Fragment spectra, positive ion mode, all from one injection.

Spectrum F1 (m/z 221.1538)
peak(221.1537, 0.933)[C14H21O2+ (precursor)] peak(185.1332, 0.262)[C14H17+ loss of 2 H2O] peak(179.1431, 0.413)[C12H19O+ loss of C2H2O] peak(163.1118, 0.257)[C11H15O+ loss of C3H6O] peak(161.1329, 0.365)[C12H17+ loss of C2H4O2] peak(133.1011, 0.214)[C10H13+ loss of C4H8O2] peak(133.0649, 0.326)[C9H9O+ loss of C5H12O] peak(119.0858, 0.425)[C9H11+]
peak(117.0701, 0.221)[C9H9+] peak(107.0860, 0.492)[C8H11+] peak(107.0495, 0.429)[C7H7O+] peak(105.0704, 0.507)[C8H9+] peak(97.0654, 0.409)[C6H9O+] peak(95.0861, 0.395)[C7H11+] peak(95.0497, 1.000)[C6H7O+] peak(93.0705, 0.947)[C7H9+]
peak(91.0549, 0.517)[C7H7+] peak(81.0705, 0.602)[C6H9+] peak(79.0550, 0.524)[C6H7+] peak(71.0501, 0.266)[C4H7O+] peak(69.0707, 0.264)[C5H9+] peak(67.0552, 0.322)[C5H7+]
Call: Composition C14H21O2+; not identified further. Eluted at 194 s.

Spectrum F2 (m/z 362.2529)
peak(167.1064, 0.204)[C10H15O2+] peak(121.1014, 0.382)[C9H13+] peak(119.0855, 0.364)[C9H11+] peak(109.1013, 0.233)[C8H13+] peak(107.0859, 0.234)[C8H11+] peak(105.0703, 0.365)[C8H9+] peak(104.0708, 0.193) peak(95.0859, 0.550)[C7H11+]
peak(93.0703, 0.720)[C7H9+] peak(91.0547, 0.786)[C7H7+] peak(86.0606, 0.541) peak(83.0860, 0.324)[C6H11+] peak(83.0496, 0.239)[C5H7O+] peak(81.0704, 0.566)[C6H9+] peak(81.0340, 0.259)[C5H5O+] peak(79.0548, 0.733)[C6H7+]
peak(73.0290, 0.191)[C3H5O2+] peak(71.0498, 0.253)[C4H7O+] peak(69.0705, 0.240)[C5H9+] peak(67.0550, 1.000)[C5H7+] peak(57.0343, 0.462)[C3H5O+] peak(55.0551, 0.809)[C4H7+]
Call: Composition C18H36NO6+; not identified further. Eluted at 220 s.

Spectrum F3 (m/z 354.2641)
peak(309.2057, 0.593)[C18H29O4+ loss of C2H7N] peak(291.1951, 0.946)[C18H27O3+ loss of C2H9NO] peak(273.1849, 0.100)[C18H25O2+ loss of C2H11NO2] peak(217.1586, 0.072) peak(135.0805, 0.162)[C9H11O+] peak(131.0853, 0.047)[C10H11+] peak(113.0600, 1.000)[C6H9O2+] peak(109.0652, 0.175)[C7H9O+]
peak(95.0496, 0.148)[C6H7O+] peak(85.0655, 0.145)[C5H9O+] peak(79.0548, 0.040)[C6H7+] peak(67.0549, 0.055)[C5H7+] peak(57.0344, 0.093)[C3H5O+]
Call: Composition C20H36NO4+; not identified further. Eluted at 217 s.

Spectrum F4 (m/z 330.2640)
peak(295.2267, 0.379)[C18H31O3+ loss of H2O + NH3] peak(277.2161, 0.578)[C18H29O2+ loss of 2 H2O + NH3] peak(195.1384, 0.633) peak(173.1176, 0.317)[C9H17O3+] peak(159.1167, 0.254)[C12H15+] peak(149.1326, 0.437)[C11H17+] peak(139.1118, 0.400)[C9H15O+] peak(135.1168, 0.274)[C10H15+]
peak(133.1014, 0.368)[C10H13+] peak(121.1016, 0.299)[C9H13+] peak(109.1017, 0.392)[C8H13+] peak(107.0858, 0.391)[C8H11+] peak(95.0861, 0.526)[C7H11+] peak(93.0704, 0.867)[C7H9+] peak(91.0546, 0.271)[C7H7+] peak(83.0862, 0.360)[C6H11+]
peak(83.0499, 0.266)[C5H7O+] peak(81.0706, 1.000)[C6H9+] peak(79.0550, 0.413)[C6H7+] peak(69.0707, 0.408)[C5H9+] peak(67.0551, 0.738)[C5H7+] peak(55.0552, 0.295)[C4H7+]
Call: Likely formula C18H32O4 ([M+NH4]+, ion C18H36NO4+). Eluted at 236 s.

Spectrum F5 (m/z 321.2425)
peak(321.2411, 0.271)[C20H33O3+ (precursor)] peak(303.2310, 0.328) peak(275.2000, 1.000)[C18H27O2+ loss of C2H6O] peak(257.1894, 0.229)[C18H25O+ loss of C2H8O2] peak(217.1427, 0.187) peak(159.1164, 0.151) peak(147.1167, 0.211)[C11H15+] peak(145.1010, 0.230)[C11H13+]
peak(135.0801, 0.149)[C9H11O+] peak(133.1011, 0.310)[C10H13+] peak(125.0961, 0.208)[C8H13O+] peak(121.1012, 0.171)[C9H13+] peak(119.0855, 0.288)[C9H11+] peak(107.0858, 1.000)[C8H11+] peak(105.0702, 0.329)[C8H9+] peak(97.1015, 0.182)[C7H13+]
peak(95.0859, 0.172)[C7H11+] peak(93.0703, 0.272)[C7H9+] peak(91.0548, 0.190)[C7H7+] peak(81.0705, 0.298)[C6H9+] peak(79.0549, 0.286)[C6H7+] peak(67.0549, 0.203)[C5H7+]
Call: Composition C20H33O3+; not identified further. Eluted at 245 s.

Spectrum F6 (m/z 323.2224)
peak(305.2118, 1.000)[C19H29O3+ loss of H2O] peak(291.1954, 0.377) peak(273.1856, 0.542) peak(203.1271, 0.333) peak(147.0805, 0.325)[C10H11O+] peak(145.1011, 0.318)[C11H13+] peak(131.0858, 0.310)[C10H11+] peak(125.0964, 0.563)[C8H13O+]
peak(123.0804, 0.323)[C8H11O+] peak(119.0859, 0.475)[C9H11+] peak(109.0653, 0.373)[C7H9O+] peak(107.0862, 0.399)[C8H11+] peak(105.0705, 0.326)[C8H9+] peak(97.1017, 0.546)[C7H13+] peak(95.0861, 0.276)[C7H11+] peak(93.0708, 0.408)[C7H9+]
peak(91.0549, 0.312)[C7H7+] peak(83.0863, 0.300)[C6H11+] peak(81.0707, 0.737)[C6H9+] peak(79.0550, 0.381)[C6H7+] peak(67.0553, 0.309)[C5H7+] peak(57.0346, 0.425)[C3H5O+]
Call: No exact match. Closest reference: FA 18:3;O2 ([M+H-H2O]+ 293.2111), shifted by +30.0106 (+CH2O). That gives C19H31O4+. The scaffold is a hypothesis. Eluted at 232 s.

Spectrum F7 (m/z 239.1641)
peak(239.1635, 0.525)[C14H23O3+ (precursor)] peak(221.1534, 0.930)[C14H21O2+ loss of H2O] peak(197.1330, 0.294) peak(183.1167, 0.269) peak(159.1167, 0.216)[C12H15+ loss of C2H8O3] peak(133.1015, 0.394)[C10H13+] peak(119.0860, 0.676)[C9H11+] peak(111.0809, 0.214)[C7H11O+]
peak(109.0654, 0.342)[C7H9O+] peak(107.0859, 0.494)[C8H11+] peak(105.0704, 0.417)[C8H9+] peak(97.0654, 0.292)[C6H9O+] peak(95.0861, 0.745)[C7H11+] peak(95.0499, 0.336)[C6H7O+] peak(93.0705, 0.775)[C7H9+] peak(91.0549, 0.353)[C7H7+]
peak(83.0499, 1.000)[C5H7O+] peak(81.0707, 0.895)[C6H9+] peak(79.0550, 0.512)[C6H7+] peak(69.0708, 0.392)[C5H9+] peak(67.0551, 0.453)[C5H7+] peak(55.0552, 0.452)[C4H7+]
Call: Composition C14H23O3+; not identified further. Eluted at 204 s.

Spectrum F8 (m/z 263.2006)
peak(263.2005, 0.135)[C17H27O2+ (precursor)] peak(217.1584, 0.088)[C15H21O+ loss of C2H6O] peak(199.1480, 0.105)[C15H19+ loss of C2H8O2] peak(189.1636, 0.040)[C14H21+ loss of C3H6O2] peak(175.1477, 0.068)[C13H19+ loss of C4H8O2] peak(157.1010, 0.044) peak(135.1168, 0.062)[C10H15+] peak(135.0804, 0.045)[C9H11O+]
peak(133.1011, 0.190)[C10H13+] peak(131.0855, 0.060)[C10H11+] peak(121.1014, 0.344)[C9H13+] peak(119.0859, 0.143)[C9H11+] peak(107.0859, 0.219)[C8H11+] peak(105.0700, 0.042)[C8H9+] peak(95.0859, 0.066)[C7H11+] peak(95.0497, 0.060)[C6H7O+]
peak(93.0704, 1.000)[C7H9+] peak(91.0549, 0.258)[C7H7+] peak(81.0706, 0.095)[C6H9+] peak(79.0550, 0.268)[C6H7+] peak(67.0551, 0.224)[C5H7+]
Call: Composition C17H27O2+; not identified further. Eluted at 243 s.

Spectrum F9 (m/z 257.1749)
peak(239.1786, 0.087) peak(229.1431, 1.000)[C12H21O4+ loss of C2H4] peak(199.1474, 0.148) peak(193.1220, 0.107)[C12H17O2+ loss of C2H8O2] peak(175.1112, 0.189) peak(173.1321, 0.105)[C13H17+ loss of CH8O4] peak(165.1271, 0.333)[C11H17O+ loss of C3H8O3] peak(159.1165, 0.115)[C12H15+ loss of C2H10O4]
peak(157.1007, 0.211) peak(147.1164, 0.648)[C11H15+] peak(145.1006, 0.103) peak(135.0800, 0.146)[C9H11O+] peak(133.1010, 0.093)[C10H13+] peak(131.0853, 0.085)[C10H11+] peak(123.1166, 0.099)[C9H15+] peak(121.1011, 0.391)[C9H13+]
peak(119.0853, 0.144)[C9H11+] peak(107.0855, 0.116)[C8H11+] peak(105.0702, 0.112)[C8H9+] peak(93.0702, 0.132)[C7H9+] peak(91.0544, 0.079)[C7H7+] peak(81.0704, 0.175)[C6H9+]
Call: Likely formula C14H24O4 ([M+H]+, ion C14H25O4+). Eluted at 217 s.

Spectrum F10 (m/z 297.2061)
peak(297.2069, 0.210)[C17H29O4+ (precursor)] peak(279.1958, 1.000)[C17H27O3+ loss of H2O] peak(251.2007, 0.517)[C16H27O2+ loss of CH2O2] peak(233.1898, 0.257) peak(195.1381, 0.093)[C12H19O2+] peak(181.1223, 0.122)[C11H17O2+] peak(177.1277, 0.115) peak(163.1117, 0.095)
peak(159.1169, 0.101) peak(149.1324, 0.097)[C11H17+] peak(135.1169, 0.100)[C10H15+] peak(125.0601, 0.197)[C7H9O2+] peak(123.1172, 0.147)[C9H15+] peak(121.1014, 0.113)[C9H13+] peak(111.0445, 0.286) peak(109.1016, 0.097)[C8H13+]
peak(107.0860, 0.148)[C8H11+] peak(95.0862, 0.223)[C7H11+] peak(83.0863, 0.146)[C6H11+] peak(81.0705, 0.207)[C6H9+] peak(69.0708, 0.217)[C5H9+] peak(67.0549, 0.116)[C5H7+]
Call: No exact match. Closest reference: 2-(6-hydroxy-6-methyloctyl)-2H-furan-5-one, CCC(C)(O)CCCCCC1C=CC(=O)O1 ([M+H-H2O]+ 209.1536), shifted by +88.0524 (+C4H8O2). That gives C17H29O4+. The formula is firmer than the structure. Eluted at 228 s.

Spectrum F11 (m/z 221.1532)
peak(221.1531, 1.000)[C14H21O2+ (precursor)] peak(203.1419, 0.029) peak(179.1422, 0.041) peak(175.1473, 0.023) peak(165.0906, 0.030)[C10H13O2+ loss of C4H8] peak(161.1322, 0.312)[C12H17+ loss of C2H4O2] peak(151.0750, 0.105)[C9H11O2+ loss of C5H10] peak(145.1008, 0.029)[C11H13+ loss of C3H8O2]
peak(135.1163, 0.021)[C10H15+ loss of C4H6O2] peak(133.1009, 0.130)[C10H13+ loss of C4H8O2] peak(123.0804, 0.035)[C8H11O+ loss of C6H10O] peak(121.1013, 0.037)[C9H13+] peak(119.0856, 0.057)[C9H11+] peak(109.0648, 0.032)[C7H9O+] peak(107.0854, 0.019)[C8H11+] peak(105.0698, 0.031)[C8H9+]
peak(95.0859, 0.026)[C7H11+] peak(93.0701, 0.042)[C7H9+] peak(85.0289, 0.036)[C4H5O2+] peak(83.0858, 0.022)[C6H11+] peak(81.0703, 0.024)[C6H9+] peak(69.0706, 0.033)[C5H9+]
Call: Composition C14H21O2+; not identified further. Eluted at 218 s.

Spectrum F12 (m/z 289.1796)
peak(289.1795, 1.000)[C18H25O3+ (precursor)] peak(271.1688, 0.241)[C18H23O2+ loss of H2O] peak(253.1589, 0.064)[C18H21O+ loss of 2 H2O] peak(233.1533, 0.115) peak(215.1427, 0.056) peak(159.0804, 0.324)[C11H11O+] peak(147.0801, 0.064)[C10H11O+] peak(135.0804, 0.093)[C9H11O+]
peak(131.0855, 0.046)[C10H11+] peak(121.0652, 0.044)[C8H9O+] peak(119.0857, 0.093)[C9H11+] peak(117.0699, 0.042)[C9H9+] peak(109.0652, 0.043)[C7H9O+] peak(107.0858, 0.054)[C8H11+] peak(107.0495, 0.071)[C7H7O+] peak(105.0702, 0.050)[C8H9+]
peak(91.0547, 0.048)[C7H7+] peak(81.0705, 0.062)[C6H9+] peak(79.0549, 0.086)[C6H7+] peak(67.0550, 0.070)[C5H7+] peak(57.0344, 0.159) peak(55.0551, 0.058)[C4H7+]
Call: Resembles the [M+H-H2O]+ spectrum of Prostaglandin A1 (CCCCCC(O)C=CC1C=CC(=O)C1CCCCCCC(=O)O, m/z 319.2268); the precursor differs by -C2H6. That gives C18H25O3+. The scaffold is a hypothesis. Eluted at 201 s.

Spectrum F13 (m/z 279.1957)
peak(279.1962, 0.660)[C17H27O3+ (precursor)] peak(251.2007, 1.000)[C16H27O2+ loss of CO] peak(233.1902, 0.570)[C16H25O+ loss of CH2O2] peak(215.1802, 0.215)[C16H23+ loss of CH2O2 + H2O] peak(205.1945, 0.192)[C15H25+ loss of C2H2O3] peak(195.1379, 0.194)[C12H19O2+ loss of C5H8O] peak(181.1224, 0.253)[C11H17O2+ loss of C6H10O] peak(177.1276, 0.282)[C12H17O+]
peak(163.1116, 0.226)[C11H15O+] peak(135.1170, 0.233)[C10H15+] peak(125.0600, 0.448)[C7H9O2+] peak(123.1170, 0.249)[C9H15+] peak(123.0808, 0.200)[C8H11O+] peak(121.1015, 0.235)[C9H13+] peak(111.0444, 0.508)[C6H7O2+] peak(109.1016, 0.195)[C8H13+]
peak(107.0859, 0.238)[C8H11+] peak(95.0861, 0.479)[C7H11+] peak(93.0706, 0.239)[C7H9+] peak(81.0705, 0.458)[C6H9+] peak(69.0708, 0.414)[C5H9+] peak(67.0552, 0.250)[C5H7+]
Call: Composition C17H27O3+; not identified further. Eluted at 227 s.

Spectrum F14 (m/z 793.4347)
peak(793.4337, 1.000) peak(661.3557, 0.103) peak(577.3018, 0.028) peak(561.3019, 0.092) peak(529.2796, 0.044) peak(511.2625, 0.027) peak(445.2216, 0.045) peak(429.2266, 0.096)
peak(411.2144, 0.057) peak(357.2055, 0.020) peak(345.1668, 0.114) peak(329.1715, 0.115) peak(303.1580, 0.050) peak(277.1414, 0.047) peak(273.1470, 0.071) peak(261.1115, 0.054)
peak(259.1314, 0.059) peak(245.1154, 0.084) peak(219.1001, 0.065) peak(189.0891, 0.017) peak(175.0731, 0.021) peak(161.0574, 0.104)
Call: Unknown. Eluted at 195 s.

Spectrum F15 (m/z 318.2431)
peak(283.1906, 0.085) peak(273.1848, 1.000)[C18H25O2+ loss of C2H7N] peak(215.1434, 0.041)[C15H19O+] peak(137.0964, 0.090)[C9H13O+] peak(135.0804, 0.411)[C9H11O+] peak(113.0601, 0.462)[C6H9O2+] peak(109.0654, 0.040)[C7H9O+] peak(83.0497, 0.047)[C5H7O+]
Call: Composition C20H32NO2+; not identified further. Eluted at 210 s.

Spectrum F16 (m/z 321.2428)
peak(321.2424, 0.353)[C20H33O3+ (precursor)] peak(275.2008, 1.000)[C18H27O2+ loss of C2H6O] peak(149.0961, 0.207)[C10H13O+] peak(147.1164, 0.153)[C11H15+] peak(145.1012, 0.175)[C11H13+] peak(133.1013, 0.196)[C10H13+] peak(125.0962, 0.152)[C8H13O+] peak(121.1015, 0.167)[C9H13+]
peak(119.0854, 0.187)[C9H11+] peak(109.0652, 0.165)[C7H9O+] peak(107.0861, 0.572)[C8H11+] peak(107.0494, 0.144)[C7H7O+] peak(105.0704, 0.235)[C8H9+] peak(97.0653, 0.319)[C6H9O+] peak(95.0859, 0.198)[C7H11+] peak(93.0704, 0.305)[C7H9+]
peak(91.0547, 0.187)[C7H7+] peak(83.0863, 0.225)[C6H11+] peak(81.0706, 0.378)[C6H9+] peak(79.0552, 0.265)[C6H7+] peak(67.0550, 0.223)[C5H7+] peak(55.0551, 0.157)[C4H7+]
Call: Composition C20H33O3+; not identified further. Eluted at 211 s.

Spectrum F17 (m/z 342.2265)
peak(307.1900, 0.761)[C18H27O4+ loss of H2O + NH3] peak(289.1800, 0.699)[C18H25O3+ loss of 2 H2O + NH3] peak(267.1588, 1.000)[C15H23O4+ loss of C3H9NO] peak(249.1478, 0.598) peak(247.1691, 0.231)[C16H23O2+ loss of C2H9NO3] peak(233.1533, 0.568)[C15H21O2+] peak(145.1007, 0.213) peak(135.0806, 0.242)[C9H11O+]
peak(133.1009, 0.240)[C10H13+] peak(123.0804, 0.249)[C8H11O+] peak(121.0648, 0.263)[C8H9O+] peak(119.0857, 0.267)[C9H11+] peak(109.0649, 0.250)[C7H9O+] peak(107.0857, 0.281)[C8H11+] peak(105.0701, 0.354)[C8H9+] peak(95.0860, 0.323)[C7H11+]
peak(93.0704, 0.323)[C7H9+] peak(81.0704, 0.298)[C6H9+] peak(81.0341, 0.256)[C5H5O+] peak(79.0549, 0.229)[C6H7+] peak(67.0550, 0.218)[C5H7+] peak(57.0343, 0.270)[C3H5O+]
Call: Likely formula C18H28O5 ([M+NH4]+, ion C18H32NO5+). Eluted at 189 s.

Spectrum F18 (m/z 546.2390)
peak(291.1124, 0.192)[C18H15N2O2+] peak(263.1177, 0.337)[C17H15N2O+] peak(256.1328, 0.167)[C16H18NO2+] peak(238.1224, 1.000)[C16H16NO+] peak(130.0653, 0.043)[C9H8N+] peak(122.0602, 0.097)[C7H8NO+] peak(117.0701, 0.335)[C9H9+] peak(105.0339, 0.830)[C7H5O+]
Call: Composition C34H32N3O4+; not identified further. Eluted at 249 s.

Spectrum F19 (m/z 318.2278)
peak(301.2016, 0.071)[C16H29O5+ loss of NH3] peak(255.1592, 1.000)[C14H23O4+ loss of C2H9NO] peak(227.1279, 0.909) peak(209.1172, 0.224) peak(191.1066, 0.479) peak(181.1224, 0.521) peak(173.0965, 0.087)[C12H13O+] peak(163.1119, 0.370)[C11H15O+]
peak(153.1276, 0.327)[C10H17O+] peak(145.1013, 0.081)[C11H13+] peak(135.1169, 0.100)[C10H15+] peak(131.0858, 0.050)[C10H11+] peak(121.1014, 0.069)[C9H13+] peak(111.0809, 0.117)[C7H11O+] peak(111.0445, 0.424)[C6H7O2+] peak(109.1017, 0.082)[C8H13+]
peak(83.0499, 0.093)[C5H7O+] peak(67.0550, 0.071)[C5H7+]
Call: Likely formula C16H28O5 ([M+NH4]+, ion C16H32NO5+). Eluted at 242 s.
Candidates for C16H28O5 [M+NH4]+, with the chance of each: diethyl 4-oxododecanedioate, CCOC(=O)CCCCCCCC(=O)CCC(=O)OCC: 16%; diethyl 2-propanoylnonanedioate, CCOC(=O)CCCCCCC(C(=O)CC)C(=O)OCC: 4%; diethyl 2-acetyldecanedioate, CCOC(=O)CCCCCCCC(C(C)=O)C(=O)OCC: 4%; not listed: 76%

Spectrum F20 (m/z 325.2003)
peak(325.1966, 0.518) peak(307.1898, 0.775)[C18H27O4+ loss of H2O] peak(289.1793, 1.000)[C18H25O3+ loss of 2 H2O] peak(271.1690, 0.385)[C18H23O2+ loss of 3 H2O] peak(267.1587, 0.577) peak(249.1486, 0.450) peak(247.1686, 0.260) peak(233.1533, 0.487)
peak(135.0805, 0.297)[C9H11O+] peak(123.0806, 0.268)[C8H11O+] peak(121.0648, 0.271)[C8H9O+] peak(119.0855, 0.260)[C9H11+] peak(109.0651, 0.290)[C7H9O+] peak(107.0859, 0.316)[C8H11+] peak(105.0702, 0.282)[C8H9+] peak(95.0861, 0.416)[C7H11+]
peak(93.0703, 0.389)[C7H9+] peak(91.0547, 0.268)[C7H7+] peak(81.0705, 0.536)[C6H9+] peak(79.0548, 0.288)[C6H7+] peak(67.0550, 0.380)[C5H7+] peak(57.0344, 0.377)
Call: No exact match. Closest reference: FA 18:2;O3 ([M+H-2H2O]+ 293.2111), shifted by +31.9898 (+O2). Ion formula C18H29O5+. The link is tentative. Eluted at 189 s.

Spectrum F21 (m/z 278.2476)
peak(278.2483, 0.314)[C18H32NO+ (precursor)] peak(261.2205, 0.489) peak(243.2104, 0.209)[C18H27+ loss of H2O + NH3] peak(163.1481, 0.189)[C12H19+] peak(149.1321, 0.178)[C11H17+] peak(136.1201, 0.346) peak(135.1168, 0.411)[C10H15+] peak(123.1168, 0.108)[C9H15+]
peak(122.1047, 0.215) peak(121.1012, 0.439)[C9H13+] peak(109.1015, 0.586)[C8H13+] peak(108.0892, 0.210) peak(107.0860, 0.409)[C8H11+] peak(95.0860, 1.000)[C7H11+] peak(94.0736, 0.308) peak(93.0704, 0.699)[C7H9+]
peak(83.0861, 0.090)[C6H11+] peak(81.0705, 0.843)[C6H9+] peak(80.0580, 0.108) peak(79.0550, 0.429)[C6H7+] peak(69.0706, 0.112)[C5H9+] peak(67.0550, 0.734)[C5H7+]
Call: Composition C18H32NO+; not identified further. Eluted at 239 s.

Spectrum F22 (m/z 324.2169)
peak(307.1904, 0.095)[C18H27O4+ loss of NH3] peak(289.1795, 1.000)[C18H25O3+ loss of H2O + NH3] peak(271.1689, 0.260)[C18H23O2+ loss of 2 H2O + NH3] peak(253.1596, 0.061)[C18H21O+ loss of H9NO3] peak(233.1536, 0.120)[C15H21O2+ loss of C3H9NO2] peak(215.1429, 0.072)[C15H19O+] peak(189.1118, 0.049)[C9H17O4+] peak(159.0803, 0.333)[C11H11O+]
peak(153.0909, 0.045)[C9H13O2+] peak(135.0805, 0.094)[C9H11O+] peak(125.0960, 0.078)[C8H13O+] peak(119.0854, 0.049)[C9H11+] peak(109.0652, 0.080)[C7H9O+] peak(107.0858, 0.090)[C8H11+] peak(107.0495, 0.054)[C7H7O+] peak(97.1016, 0.113)[C7H13+]
peak(83.0862, 0.063)[C6H11+] peak(81.0706, 0.107)[C6H9+] peak(79.0548, 0.089)[C6H7+] peak(67.0551, 0.108)[C5H7+] peak(57.0344, 0.107)[C3H5O+] peak(55.0551, 0.059)[C4H7+]
Call: Composition C18H30NO4+; not identified further. Eluted at 202 s.

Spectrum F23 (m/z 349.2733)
peak(349.2735, 0.156)[C22H37O3+ (precursor)] peak(331.2624, 1.000)[C22H35O2+ loss of H2O] peak(331.1352, 0.093) peak(329.1188, 0.041) peak(303.2677, 0.344)[C21H35O+ loss of CH2O2] peak(191.1421, 0.088) peak(179.1429, 0.049) peak(175.1476, 0.043)
peak(149.0960, 0.047) peak(135.1165, 0.046)[C10H15+] peak(133.1010, 0.057)[C10H13+] peak(121.1012, 0.073)[C9H13+] peak(119.0858, 0.072)[C9H11+] peak(109.1013, 0.046)[C8H13+] peak(107.0854, 0.093)[C8H11+] peak(95.0859, 0.075)[C7H11+]
peak(93.0700, 0.054)[C7H9+] peak(81.0703, 0.062)[C6H9+]
Call: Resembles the [M+H-H2O]+ spectrum of Prostaglandin A1 (CCCCCC(O)C=CC1C=CC(=O)C1CCCCCCC(=O)O, m/z 319.2268); the precursor differs by +C2H6. Ion formula C22H37O3+. The formula is firmer than the structure. Eluted at 247 s.

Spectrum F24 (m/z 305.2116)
peak(305.2113, 0.603)[C19H29O3+ (precursor)] peak(273.1849, 1.000)[C18H25O2+ loss of CH4O] peak(217.1589, 0.333)[C15H21O+ loss of C4H8O2] peak(147.0804, 0.545)[C10H11O+] peak(145.1012, 0.433)[C11H13+] peak(131.0861, 0.438)[C10H11+] peak(125.0960, 0.404)[C8H13O+] peak(119.0859, 0.567)[C9H11+]
peak(117.0702, 0.396)[C9H9+] peak(114.0634, 0.436) peak(113.0601, 0.721)[C6H9O2+] peak(109.0652, 0.363)[C7H9O+] peak(107.0862, 0.353)[C8H11+] peak(105.0704, 0.381)[C8H9+] peak(97.1017, 0.461)[C7H13+] peak(93.0704, 0.363)[C7H9+]
peak(91.0549, 0.620)[C7H7+] peak(81.0706, 0.544)[C6H9+] peak(79.0551, 0.489)[C6H7+] peak(67.0551, 0.558)[C5H7+] peak(57.0345, 0.702)[C3H5O+] peak(55.0552, 0.337)[C4H7+]
Call: Composition C19H29O3+; not identified further. Eluted at 235 s.

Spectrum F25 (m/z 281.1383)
peak(147.0652, 0.090)[C6H11O4+] peak(135.0806, 1.000)[C9H11O+] peak(129.0547, 0.109)[C6H9O3+] peak(119.0859, 0.068)[C9H11+] peak(111.0444, 0.076)[C6H7O2+] peak(107.0860, 0.539)[C8H11+] peak(99.0445, 0.045)[C5H7O2+] peak(91.0395, 0.057)[C3H7O3+]
peak(85.0292, 0.079)[C4H5O2+] peak(83.0498, 0.099)[C5H7O+] peak(81.0340, 0.048)[C5H5O+] peak(69.0344, 0.398)[C4H5O+] peak(61.0293, 0.067)[C2H5O2+] peak(57.0345, 0.086)[C3H5O+]
Call: Composition C15H21O5+; not identified further. Eluted at 228 s.
Candidates for C15H22O6 [M+H-H2O]+, with the chance of each: Cc1ccc(C2OC(CO)C(O)C(C(O)CO)O2)cc1C: 27%; Cc1ccc(C2OCC(O)C(C(O)C(O)CO)O2)cc1C: 9%; Cc1ccc(C2OCC(O)C(C(O)C(O)CO)O2)c(C)c1: 7%; not listed: 57%

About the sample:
Organism: Berberis julianae
MS platform: Q Exactive
Study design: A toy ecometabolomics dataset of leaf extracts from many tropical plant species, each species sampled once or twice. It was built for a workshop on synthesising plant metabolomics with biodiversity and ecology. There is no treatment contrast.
Material: leaves
Extract: ethyl acetate (100%)
Method: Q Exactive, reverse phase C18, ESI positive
Study: sdiv ecometabolomics toydataset
